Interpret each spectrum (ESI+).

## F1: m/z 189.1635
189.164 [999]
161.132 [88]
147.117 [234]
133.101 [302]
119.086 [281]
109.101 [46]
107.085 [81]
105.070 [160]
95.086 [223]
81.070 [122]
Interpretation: Composition C14H21+; not identified further. (p = 1.00). Eluted at 400 s.
Peaks: 81.070: C6H9+; 95.086: C7H11+ loss of C7H10; 105.070: C8H9+ loss of C6H12; 107.085: C8H11+ loss of C6H10; 109.101: C8H13+ loss of C6H8; 119.086: C9H11+ loss of C5H10; 133.101: C10H13+ loss of C4H8; 147.117: C11H15+ loss of C3H6; 161.132: C12H17+ loss of C2H4; 189.164: C14H21+ (precursor)

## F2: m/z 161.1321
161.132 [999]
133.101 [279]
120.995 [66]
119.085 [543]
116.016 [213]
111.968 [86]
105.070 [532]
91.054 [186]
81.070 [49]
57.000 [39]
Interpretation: Composition C12H17+; not identified further. (p = 1.00). Eluted at 400 s.
Peaks: 81.070: C6H9+ loss of C6H8; 91.054: C7H7+ loss of C5H10; 105.070: C8H9+ loss of C4H8; 119.085: C9H11+ loss of C3H6; 133.101: C10H13+ loss of C2H4; 161.132: C12H17+ (precursor)
Candidates for C12H18O [M+H-H2O]+, with the chance of each: 1-ethenyl-2-methyl-5-prop-1-en-2-ylcyclohex-2-en-1-ol, C=CC1(O)CC(C(=C)C)CC=C1C, p=0.07; CC1(C)C2CC=C(C3(O)CC3)C1C2, p=0.07; 2-ethenyl-6-ethylidenebicyclo[2.2.2]octan-2-ol, C=CC1(O)CC2CCC1C(=CC)C2, p=0.06; none of these, p=0.80

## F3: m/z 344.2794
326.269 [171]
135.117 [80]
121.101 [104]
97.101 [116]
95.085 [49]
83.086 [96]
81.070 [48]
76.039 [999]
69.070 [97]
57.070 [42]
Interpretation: Composition C19H38NO4+; not identified further. Class: Carboxylic acids and derivatives. (p = 1.00). Eluted at 405 s.
Peaks: 57.070: C4H9+; 69.070: C5H9+; 76.039: C2H6NO2+; 81.070: C6H9+; 83.086: C6H11+; 95.085: C7H11+; 97.101: C7H13+; 121.101: C9H13+; 135.117: C10H15+; 326.269: C19H36NO3+ loss of H2O

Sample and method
Organism: Mus musculus
MS platform: Q Exactive
Time: day 48
Social defeat: SHC
Method: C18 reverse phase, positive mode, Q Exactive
Setting: chronic disruption of rhythms
Treatment: vehicle (borate-buffered saline)
Strain: C57BL/6N
Material: feces
Latitude and longitude as deposited: 40.10 N, 107.25 W
Data set: ONR Primary - Stool
